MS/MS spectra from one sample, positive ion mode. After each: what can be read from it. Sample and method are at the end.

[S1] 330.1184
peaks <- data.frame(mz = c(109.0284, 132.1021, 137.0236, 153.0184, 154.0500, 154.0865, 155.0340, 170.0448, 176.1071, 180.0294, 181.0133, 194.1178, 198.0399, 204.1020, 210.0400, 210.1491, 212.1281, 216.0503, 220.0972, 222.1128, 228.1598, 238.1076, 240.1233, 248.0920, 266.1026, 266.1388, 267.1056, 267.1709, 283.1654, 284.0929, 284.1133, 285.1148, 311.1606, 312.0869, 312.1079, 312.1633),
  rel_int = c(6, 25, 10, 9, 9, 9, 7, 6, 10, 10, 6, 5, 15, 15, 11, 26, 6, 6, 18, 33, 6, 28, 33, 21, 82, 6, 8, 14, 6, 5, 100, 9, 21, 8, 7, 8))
Ion formula C14H20NO8+; adduct and structure open. (p = 1.00). It comes off at 191 s.
Peak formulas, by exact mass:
  m/z 109.0284 C6H5O2+
  m/z 132.1021 C6H14NO2+
  m/z 137.0236 C7H5O3+
  m/z 153.0184 C7H5O4+
  m/z 154.0500 C7H8NO3+
  m/z 154.0865 C8H12NO2+
  m/z 155.0340 C7H7O4+
  m/z 170.0448 C7H8NO4+
  m/z 176.1071 C11H14NO+
  m/z 180.0294 C8H6NO4+
  m/z 181.0133 C8H5O5+
  m/z 194.1178 C11H16NO2+
  m/z 198.0399 C8H8NO5+
  m/z 204.1020 C12H14NO2+
  m/z 210.0400 C9H8NO5+
  m/z 212.1281 C11H18NO3+
  m/z 216.0503 C8H10NO6+
  m/z 220.0972 C12H14NO3+
  m/z 222.1128 C12H16NO3+
  m/z 238.1076 C12H16NO4+
  m/z 240.1233 C12H18NO4+
  m/z 248.0920 C13H14NO4+
  m/z 266.1026 C13H16NO5+
  m/z 284.1133 C13H18NO6+
  m/z 312.1079 C14H18NO7+

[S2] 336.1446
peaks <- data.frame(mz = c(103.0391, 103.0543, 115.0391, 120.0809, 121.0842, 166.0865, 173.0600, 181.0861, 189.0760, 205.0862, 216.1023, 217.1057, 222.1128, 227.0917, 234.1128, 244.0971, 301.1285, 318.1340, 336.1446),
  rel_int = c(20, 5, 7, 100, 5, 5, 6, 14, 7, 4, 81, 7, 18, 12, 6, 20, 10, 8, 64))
Ion formula C17H22NO6+; adduct and structure open. (p = 0.97). It comes off at 191 s.
Peak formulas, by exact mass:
  m/z 103.0391 C4H7O3+
  m/z 103.0543 C8H7+
  m/z 115.0391 C5H7O3+
  m/z 120.0809 C8H10N+
  m/z 166.0865 C9H12NO2+
  m/z 173.0600 C11H9O2+
  m/z 181.0861 C10H13O3+
  m/z 189.0760 C8H13O5+
  m/z 205.0862 C12H13O3+
  m/z 216.1023 C13H14NO2+
  m/z 222.1128 C12H16NO3+
  m/z 227.0917 C11H15O5+
  m/z 234.1128 C13H16NO3+
  m/z 244.0971 C14H14NO3+
  m/z 318.1340 C17H20NO5+
  m/z 336.1446 C17H22NO6+ precursor

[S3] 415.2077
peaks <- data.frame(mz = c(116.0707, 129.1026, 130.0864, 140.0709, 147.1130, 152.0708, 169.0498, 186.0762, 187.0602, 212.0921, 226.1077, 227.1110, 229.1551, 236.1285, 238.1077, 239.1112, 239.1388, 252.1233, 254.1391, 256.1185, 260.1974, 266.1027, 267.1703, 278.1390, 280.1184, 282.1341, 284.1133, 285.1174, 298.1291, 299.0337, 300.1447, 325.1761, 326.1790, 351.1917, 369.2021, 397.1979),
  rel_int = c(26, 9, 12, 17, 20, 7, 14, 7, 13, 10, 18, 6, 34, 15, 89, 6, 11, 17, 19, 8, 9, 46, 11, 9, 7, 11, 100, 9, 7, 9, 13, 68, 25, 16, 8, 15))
Tentative composition C19H31N2O8+. (p = 0.86). It comes off at 193 s.
Peak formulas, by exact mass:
  m/z 116.0707 C5H10NO2+
  m/z 129.1026 C6H13N2O+
  m/z 130.0864 C6H12NO2+
  m/z 140.0709 C7H10NO2+
  m/z 147.1130 C6H15N2O2+
  m/z 152.0708 C8H10NO2+
  m/z 169.0498 C8H9O4+
  m/z 186.0762 C8H12NO4+
  m/z 187.0602 C8H11O5+
  m/z 212.0921 C10H14NO4+
  m/z 226.1077 C11H16NO4+
  m/z 229.1551 C11H21N2O3+
  m/z 236.1285 C13H18NO3+
  m/z 238.1077 C12H16NO4+
  m/z 239.1388 C12H19N2O3+
  m/z 252.1233 C13H18NO4+
  m/z 254.1391 C13H20NO4+
  m/z 256.1185 C12H18NO5+
  m/z 266.1027 C13H16NO5+
  m/z 267.1703 C14H23N2O3+
  m/z 278.1390 C15H20NO4+
  m/z 280.1184 C14H18NO5+
  m/z 282.1341 C14H20NO5+
  m/z 284.1133 C13H18NO6+
  m/z 298.1291 C14H20NO6+
  m/z 300.1447 C14H22NO6+
  m/z 325.1761 C16H25N2O5+
  m/z 351.1917 C18H27N2O5+
  m/z 369.2021 C18H29N2O6+
  m/z 397.1979 C19H29N2O7+

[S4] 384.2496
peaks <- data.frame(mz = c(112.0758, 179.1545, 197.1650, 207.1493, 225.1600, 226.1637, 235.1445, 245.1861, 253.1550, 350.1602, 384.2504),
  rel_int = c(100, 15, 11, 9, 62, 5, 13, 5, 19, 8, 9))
Ion C19H34N3O5+, likely [M+H]+ of C19H33N3O5; structure open. (p = 0.98). It comes off at 194 s.
Peak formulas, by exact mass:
  m/z 112.0758 C6H10NO+
  m/z 179.1545 C11H19N2+
  m/z 197.1650 C11H21N2O+
  m/z 207.1493 C12H19N2O+
  m/z 225.1600 C12H21N2O2+
  m/z 235.1445 C13H19N2O2+
  m/z 245.1861 C12H25N2O3+
  m/z 253.1550 C13H21N2O3+
  m/z 384.2504 C19H34N3O5+ precursor

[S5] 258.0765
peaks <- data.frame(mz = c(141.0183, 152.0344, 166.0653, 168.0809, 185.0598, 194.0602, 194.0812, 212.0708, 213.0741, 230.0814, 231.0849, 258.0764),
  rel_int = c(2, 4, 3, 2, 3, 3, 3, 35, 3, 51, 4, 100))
Ion C14H12NO4+, likely [M+H]+ of C14H11NO4; structure open. (p = 0.99). It comes off at 194 s.
Peak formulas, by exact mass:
  m/z 141.0183 C6H5O4+
  m/z 152.0344 C7H6NO3+
  m/z 166.0653 C12H8N+
  m/z 168.0809 C12H10N+
  m/z 185.0598 C12H9O2+
  m/z 194.0602 C13H8NO+
  m/z 212.0708 C13H10NO2+
  m/z 230.0814 C13H12NO3+
  m/z 258.0764 C14H12NO4+ precursor

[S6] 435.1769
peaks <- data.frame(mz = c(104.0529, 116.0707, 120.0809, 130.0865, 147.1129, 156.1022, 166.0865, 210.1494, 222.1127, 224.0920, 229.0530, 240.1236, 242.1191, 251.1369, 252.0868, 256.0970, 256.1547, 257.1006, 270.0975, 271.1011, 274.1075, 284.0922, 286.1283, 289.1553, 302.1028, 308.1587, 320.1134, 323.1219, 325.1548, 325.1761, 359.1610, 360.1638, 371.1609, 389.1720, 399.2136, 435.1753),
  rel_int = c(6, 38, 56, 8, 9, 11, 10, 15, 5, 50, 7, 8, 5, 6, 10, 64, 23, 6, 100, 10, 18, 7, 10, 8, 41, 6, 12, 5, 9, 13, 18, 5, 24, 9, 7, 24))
Ion C21H27N2O8+, likely [M+H]+ of C21H26N2O8; structure open. (p = 0.89). It comes off at 194 s.
Peak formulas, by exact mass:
  m/z 116.0707 C5H10NO2+
  m/z 120.0809 C8H10N+
  m/z 130.0865 C6H12NO2+
  m/z 147.1129 C6H15N2O2+
  m/z 156.1022 C8H14NO2+
  m/z 166.0865 C9H12NO2+
  m/z 210.1494 C12H20NO2+
  m/z 222.1127 C12H16NO3+
  m/z 224.0920 C11H14NO4+
  m/z 240.1236 C12H18NO4+
  m/z 252.0868 C12H14NO5+
  m/z 256.0970 C15H14NO3+
  m/z 256.1547 C13H22NO4+
  m/z 270.0975 C12H16NO6+
  m/z 274.1075 C15H16NO4+
  m/z 284.0922 C16H14NO4+
  m/z 286.1283 C13H20NO6+
  m/z 289.1553 C16H21N2O3+
  m/z 302.1028 C16H16NO5+
  m/z 320.1134 C16H18NO6+
  m/z 325.1548 C19H21N2O3+
  m/z 359.1610 C19H23N2O5+
  m/z 371.1609 C20H23N2O5+
  m/z 389.1720 C20H25N2O6+
  m/z 435.1753 C21H27N2O8+ precursor

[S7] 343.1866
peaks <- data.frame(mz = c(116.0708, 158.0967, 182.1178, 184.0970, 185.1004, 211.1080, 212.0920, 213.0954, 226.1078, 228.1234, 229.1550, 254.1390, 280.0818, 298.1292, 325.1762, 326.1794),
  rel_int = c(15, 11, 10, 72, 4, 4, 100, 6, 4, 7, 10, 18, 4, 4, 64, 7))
Ion C16H27N2O6+, likely [M+H]+ of C16H26N2O6; structure open. (p = 0.97). It comes off at 195 s.
Peak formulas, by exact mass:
  m/z 116.0708 C5H10NO2+
  m/z 158.0967 C11H12N+
  m/z 182.1178 C10H16NO2+
  m/z 184.0970 C9H14NO3+
  m/z 211.1080 C10H15N2O3+
  m/z 212.0920 C10H14NO4+
  m/z 226.1078 C11H16NO4+
  m/z 228.1234 C11H18NO4+
  m/z 229.1550 C11H21N2O3+
  m/z 254.1390 C13H20NO4+
  m/z 298.1292 C14H20NO6+
  m/z 325.1762 C16H25N2O5+
Structure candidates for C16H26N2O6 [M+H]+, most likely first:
  CCC(C)C(NC(=O)C1CCCN1C(=O)CCCC(=O)O)C(=O)O (in silico), p=0.07
  CC(C)CC(NC(=O)C1CCCN1C(=O)CCCC(=O)O)C(=O)O (in silico), p=0.05
  other, p=0.88

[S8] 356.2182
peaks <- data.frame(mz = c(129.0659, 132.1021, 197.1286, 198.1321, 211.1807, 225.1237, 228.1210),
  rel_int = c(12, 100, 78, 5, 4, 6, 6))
Ion C17H30N3O5+, likely [M+H]+ of C17H29N3O5; structure open. (p = 0.91). It comes off at 196 s.
Peak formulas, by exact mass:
  m/z 129.0659 C5H9N2O2+
  m/z 132.1021 C6H14NO2+
  m/z 197.1286 C10H17N2O2+
  m/z 211.1807 C12H23N2O+
  m/z 225.1237 C11H17N2O3+

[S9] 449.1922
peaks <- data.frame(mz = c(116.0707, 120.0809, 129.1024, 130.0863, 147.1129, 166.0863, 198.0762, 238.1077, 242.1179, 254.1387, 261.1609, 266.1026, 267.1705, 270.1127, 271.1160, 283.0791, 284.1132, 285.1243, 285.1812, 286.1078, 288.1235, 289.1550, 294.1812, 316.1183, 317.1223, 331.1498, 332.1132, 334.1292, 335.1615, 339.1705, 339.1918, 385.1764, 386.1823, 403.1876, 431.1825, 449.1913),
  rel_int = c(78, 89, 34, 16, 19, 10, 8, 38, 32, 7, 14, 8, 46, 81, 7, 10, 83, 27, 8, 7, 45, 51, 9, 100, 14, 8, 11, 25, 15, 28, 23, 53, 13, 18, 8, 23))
Ion C22H29N2O8+, likely [M+H]+ of C22H28N2O8; structure open. (p = 0.97). It comes off at 199 s.
Peak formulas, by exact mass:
  m/z 116.0707 C5H10NO2+
  m/z 120.0809 C8H10N+
  m/z 129.1024 C6H13N2O+
  m/z 130.0863 C6H12NO2+
  m/z 147.1129 C6H15N2O2+
  m/z 166.0863 C9H12NO2+
  m/z 198.0762 C9H12NO4+
  m/z 238.1077 C12H16NO4+
  m/z 242.1179 C15H16NO2+
  m/z 254.1387 C13H20NO4+
  m/z 261.1609 C15H21N2O2+
  m/z 266.1026 C13H16NO5+
  m/z 267.1705 C14H23N2O3+
  m/z 270.1127 C16H16NO3+
  m/z 284.1132 C13H18NO6+
  m/z 285.1243 C16H17N2O3+
  m/z 285.1812 C14H25N2O4+
  m/z 286.1078 C16H16NO4+
  m/z 288.1235 C16H18NO4+
  m/z 289.1550 C16H21N2O3+
  m/z 316.1183 C17H18NO5+
  m/z 331.1498 C14H23N2O7+
  m/z 332.1132 C17H18NO6+
  m/z 334.1292 C17H20NO6+
  m/z 335.1615 C17H23N2O5+
  m/z 339.1705 C20H23N2O3+
  m/z 385.1764 C21H25N2O5+
  m/z 403.1876 C21H27N2O6+
  m/z 431.1825 C22H27N2O7+
  m/z 449.1913 C22H29N2O8+ precursor

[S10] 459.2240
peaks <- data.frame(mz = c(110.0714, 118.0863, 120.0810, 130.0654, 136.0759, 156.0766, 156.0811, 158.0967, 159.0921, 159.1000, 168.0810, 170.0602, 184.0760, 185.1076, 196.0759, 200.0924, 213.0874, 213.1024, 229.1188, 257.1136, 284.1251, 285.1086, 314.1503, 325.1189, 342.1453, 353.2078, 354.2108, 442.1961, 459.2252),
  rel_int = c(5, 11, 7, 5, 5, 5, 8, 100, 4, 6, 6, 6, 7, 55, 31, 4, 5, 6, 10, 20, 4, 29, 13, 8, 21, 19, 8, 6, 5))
Ion C23H31N4O6+, likely [M+H]+ of C23H30N4O6; structure open. Class: Carboxylic acids and derivatives. (p = 0.98). It comes off at 199 s.
Peak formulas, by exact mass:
  m/z 110.0714 C5H8N3+
  m/z 118.0863 C5H12NO2+
  m/z 120.0810 C8H10N+
  m/z 130.0654 C9H8N+
  m/z 136.0759 C8H10NO+
  m/z 156.0766 C6H10N3O2+
  m/z 156.0811 C11H10N+
  m/z 158.0967 C11H12N+
  m/z 159.0921 C10H11N2+
  m/z 168.0810 C12H10N+
  m/z 170.0602 C11H8NO+
  m/z 184.0760 C12H10NO+
  m/z 185.1076 C12H13N2+
  m/z 196.0759 C13H10NO+
  m/z 200.0924 C9H14NO4+
  m/z 213.0874 C9H13N2O4+
  m/z 213.1024 C13H13N2O+
  m/z 229.1188 C10H17N2O4+
  m/z 257.1136 C11H17N2O5+
  m/z 284.1251 C12H18N3O5+
  m/z 285.1086 C12H17N2O6+
  m/z 314.1503 C17H20N3O3+
  m/z 325.1189 C18H17N2O4+
  m/z 342.1453 C18H20N3O4+
  m/z 442.1961 C23H28N3O6+
  m/z 459.2252 C23H31N4O6+ precursor

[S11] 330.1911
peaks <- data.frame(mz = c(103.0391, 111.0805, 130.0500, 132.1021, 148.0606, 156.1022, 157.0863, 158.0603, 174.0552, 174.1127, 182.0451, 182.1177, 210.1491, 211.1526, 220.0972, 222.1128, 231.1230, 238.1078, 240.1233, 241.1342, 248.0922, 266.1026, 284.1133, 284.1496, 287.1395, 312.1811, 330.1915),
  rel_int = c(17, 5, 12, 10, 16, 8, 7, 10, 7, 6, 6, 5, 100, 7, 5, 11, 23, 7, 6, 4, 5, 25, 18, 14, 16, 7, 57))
Ion formula C16H28NO6+; adduct and structure open. (p = 0.99). It comes off at 201 s.
Peak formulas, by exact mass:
  m/z 103.0391 C4H7O3+
  m/z 111.0805 C7H11O+
  m/z 130.0500 C5H8NO3+
  m/z 132.1021 C6H14NO2+
  m/z 148.0606 C5H10NO4+
  m/z 156.1022 C8H14NO2+
  m/z 157.0863 C8H13O3+
  m/z 158.0603 C10H8NO+
  m/z 174.0552 C10H8NO2+
  m/z 174.1127 C8H16NO3+
  m/z 182.1177 C10H16NO2+
  m/z 210.1491 C12H20NO2+
  m/z 231.1230 C11H19O5+
  m/z 240.1233 C12H18NO4+
  m/z 284.1496 C14H22NO5+
  m/z 312.1811 C16H26NO5+
  m/z 330.1915 C16H28NO6+ precursor

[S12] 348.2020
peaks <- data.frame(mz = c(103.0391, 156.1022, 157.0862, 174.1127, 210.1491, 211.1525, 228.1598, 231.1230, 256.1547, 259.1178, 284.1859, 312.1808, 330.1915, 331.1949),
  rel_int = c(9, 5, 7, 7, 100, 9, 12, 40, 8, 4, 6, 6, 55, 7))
Ion C16H30NO7+, likely [M+H]+ of C16H29NO7; structure open. (p = 0.99). It comes off at 201 s.
Peak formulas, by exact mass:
  m/z 103.0391 C4H7O3+
  m/z 156.1022 C8H14NO2+
  m/z 157.0862 C8H13O3+
  m/z 174.1127 C8H16NO3+
  m/z 210.1491 C12H20NO2+
  m/z 228.1598 C12H22NO3+
  m/z 231.1230 C11H19O5+
  m/z 256.1547 C13H22NO4+
  m/z 259.1178 C12H19O6+
  m/z 284.1859 C15H26NO4+
  m/z 312.1808 C16H26NO5+
  m/z 330.1915 C16H28NO6+

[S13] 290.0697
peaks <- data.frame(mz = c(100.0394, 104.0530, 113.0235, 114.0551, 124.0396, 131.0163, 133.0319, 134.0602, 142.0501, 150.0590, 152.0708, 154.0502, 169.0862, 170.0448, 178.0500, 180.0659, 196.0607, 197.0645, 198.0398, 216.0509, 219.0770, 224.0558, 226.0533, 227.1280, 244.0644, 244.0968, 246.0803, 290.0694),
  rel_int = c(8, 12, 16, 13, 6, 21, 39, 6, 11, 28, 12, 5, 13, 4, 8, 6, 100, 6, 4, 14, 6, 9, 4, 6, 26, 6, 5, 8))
Ion C11H16NO6S+, likely [M+H]+ of C11H15NO6S; structure open. (p = 0.87). It comes off at 202 s.
Peak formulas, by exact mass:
  m/z 100.0394 C4H6NO2+
  m/z 104.0530 C4H10NS+
  m/z 113.0235 C5H5O3+
  m/z 114.0551 C5H8NO2+
  m/z 124.0396 C6H6NO2+
  m/z 131.0163 C5H7O2S+
  m/z 133.0319 C5H9O2S+
  m/z 134.0602 C8H8NO+
  m/z 142.0501 C6H8NO3+
  m/z 150.0590 C5H12NO2S+
  m/z 152.0708 C8H10NO2+
  m/z 154.0502 C7H8NO3+
  m/z 169.0862 C9H13O3+
  m/z 170.0448 C7H8NO4+
  m/z 178.0500 C9H8NO3+
  m/z 180.0659 C9H10NO3+
  m/z 196.0607 C9H10NO4+
  m/z 198.0398 C8H8NO5+
  m/z 216.0509 C8H10NO6+
  m/z 224.0558 C10H10NO5+
  m/z 226.0533 C10H12NO3S+
  m/z 244.0644 C10H14NO4S+
  m/z 246.0803 C10H16NO4S+
  m/z 290.0694 C11H16NO6S+ precursor

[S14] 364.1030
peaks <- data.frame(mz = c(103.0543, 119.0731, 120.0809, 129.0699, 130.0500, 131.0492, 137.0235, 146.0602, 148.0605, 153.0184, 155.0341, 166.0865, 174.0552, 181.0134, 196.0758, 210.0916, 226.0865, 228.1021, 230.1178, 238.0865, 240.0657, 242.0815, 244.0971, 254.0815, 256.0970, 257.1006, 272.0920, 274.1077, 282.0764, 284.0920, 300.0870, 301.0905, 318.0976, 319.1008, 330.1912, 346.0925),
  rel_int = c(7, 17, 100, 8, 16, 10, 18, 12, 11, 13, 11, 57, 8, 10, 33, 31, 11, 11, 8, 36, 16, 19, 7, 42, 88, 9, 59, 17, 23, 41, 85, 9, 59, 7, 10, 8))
Ion formula C17H18NO8+; adduct and structure open. (p = 1.00). It comes off at 203 s.
Peak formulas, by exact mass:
  m/z 103.0543 C8H7+
  m/z 119.0731 C8H9N+•
  m/z 120.0809 C8H10N+
  m/z 129.0699 C10H9+
  m/z 130.0500 C5H8NO3+
  m/z 131.0492 C9H7O+
  m/z 137.0235 C7H5O3+
  m/z 146.0602 C9H8NO+
  m/z 148.0605 C5H10NO4+
  m/z 153.0184 C7H5O4+
  m/z 155.0341 C7H7O4+
  m/z 166.0865 C9H12NO2+
  m/z 174.0552 C10H8NO2+
  m/z 181.0134 C8H5O5+
  m/z 196.0758 C13H10NO+
  m/z 210.0916 C14H12NO+
  m/z 226.0865 C14H12NO2+
  m/z 228.1021 C14H14NO2+
  m/z 230.1178 C14H16NO2+
  m/z 238.0865 C15H12NO2+
  m/z 240.0657 C14H10NO3+
  m/z 242.0815 C14H12NO3+
  m/z 244.0971 C14H14NO3+
  m/z 254.0815 C15H12NO3+
  m/z 256.0970 C15H14NO3+
  m/z 272.0920 C15H14NO4+
  m/z 274.1077 C15H16NO4+
  m/z 282.0764 C16H12NO4+
  m/z 284.0920 C16H14NO4+
  m/z 300.0870 C16H14NO5+
  m/z 318.0976 C16H16NO6+
  m/z 346.0925 C17H16NO7+

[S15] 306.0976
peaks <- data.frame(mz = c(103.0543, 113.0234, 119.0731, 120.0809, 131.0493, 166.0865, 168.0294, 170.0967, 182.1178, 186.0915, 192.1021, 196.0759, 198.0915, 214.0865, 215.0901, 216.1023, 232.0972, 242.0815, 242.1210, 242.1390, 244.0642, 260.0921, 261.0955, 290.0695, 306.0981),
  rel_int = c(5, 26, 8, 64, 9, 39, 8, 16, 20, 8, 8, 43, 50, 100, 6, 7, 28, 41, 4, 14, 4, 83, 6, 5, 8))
Ion C15H16NO6+, likely [M+H]+ of C15H15NO6; structure open. Class: Carboxylic acids and derivatives. (p = 0.91). It comes off at 204 s.
Peak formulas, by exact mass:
  m/z 103.0543 C8H7+
  m/z 113.0234 C5H5O3+
  m/z 120.0809 C8H10N+
  m/z 131.0493 C9H7O+
  m/z 166.0865 C9H12NO2+
  m/z 168.0294 C7H6NO4+
  m/z 170.0967 C12H12N+
  m/z 186.0915 C12H12NO+
  m/z 192.1021 C11H14NO2+
  m/z 196.0759 C13H10NO+
  m/z 198.0915 C13H12NO+
  m/z 214.0865 C13H12NO2+
  m/z 216.1023 C13H14NO2+
  m/z 232.0972 C13H14NO3+
  m/z 242.0815 C14H12NO3+
  m/z 260.0921 C14H14NO4+
  m/z 306.0981 C15H16NO6+ precursor

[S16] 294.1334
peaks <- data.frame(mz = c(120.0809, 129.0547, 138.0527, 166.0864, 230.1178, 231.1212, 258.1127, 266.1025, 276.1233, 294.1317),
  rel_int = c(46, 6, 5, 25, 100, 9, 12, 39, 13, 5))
Ion C15H20NO5+, likely [M+H]+ of C15H19NO5; structure open. (p = 1.00). It comes off at 204 s.
Peak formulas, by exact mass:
  m/z 120.0809 C8H10N+
  m/z 129.0547 C6H9O3+
  m/z 166.0864 C9H12NO2+
  m/z 230.1178 C14H16NO2+
  m/z 258.1127 C15H16NO3+
  m/z 266.1025 C13H16NO5+
  m/z 276.1233 C15H18NO4+
  m/z 294.1317 C15H20NO5+ precursor

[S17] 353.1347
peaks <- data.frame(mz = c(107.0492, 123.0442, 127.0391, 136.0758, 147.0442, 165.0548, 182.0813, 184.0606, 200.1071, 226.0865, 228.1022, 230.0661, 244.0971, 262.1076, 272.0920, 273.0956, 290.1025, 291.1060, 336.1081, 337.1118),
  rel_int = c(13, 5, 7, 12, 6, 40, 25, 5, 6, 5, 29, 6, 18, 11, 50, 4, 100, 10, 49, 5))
Tentative composition C16H21N2O7+. Class: Carboxylic acids and derivatives. (p = 0.87). It comes off at 207 s.
Peak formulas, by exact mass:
  m/z 107.0492 C7H7O+
  m/z 123.0442 C7H7O2+
  m/z 127.0391 C6H7O3+
  m/z 136.0758 C8H10NO+
  m/z 147.0442 C9H7O2+
  m/z 165.0548 C9H9O3+
  m/z 182.0813 C9H12NO3+
  m/z 184.0606 C8H10NO4+
  m/z 200.1071 C13H14NO+
  m/z 226.0865 C14H12NO2+
  m/z 228.1022 C14H14NO2+
  m/z 230.0661 C9H12NO6+
  m/z 244.0971 C14H14NO3+
  m/z 262.1076 C14H16NO4+
  m/z 272.0920 C15H14NO4+
  m/z 290.1025 C15H16NO5+
  m/z 336.1081 C16H18NO7+

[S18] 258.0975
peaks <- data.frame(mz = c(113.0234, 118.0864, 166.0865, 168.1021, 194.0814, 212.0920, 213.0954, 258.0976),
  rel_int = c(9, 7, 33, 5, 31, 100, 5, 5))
Ion formula C11H16NO6+; adduct and structure open. (p = 1.00). It comes off at 208 s.
Peak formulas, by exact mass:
  m/z 113.0234 C5H5O3+
  m/z 118.0864 C5H12NO2+
  m/z 166.0865 C9H12NO2+
  m/z 168.1021 C9H14NO2+
  m/z 194.0814 C10H12NO3+
  m/z 212.0920 C10H14NO4+
  m/z 258.0976 C11H16NO6+ precursor

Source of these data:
Organism or sample type: Novosphingobium sp. CF614
MS platform: Q Exactive
Extract: methanol-water (1:1)
Medium: R2A
Material: culture supernatant
Strain: Novosphingobium sp. CF614
Method: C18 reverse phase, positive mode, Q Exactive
Study: Populus trees 153 microbial isolates
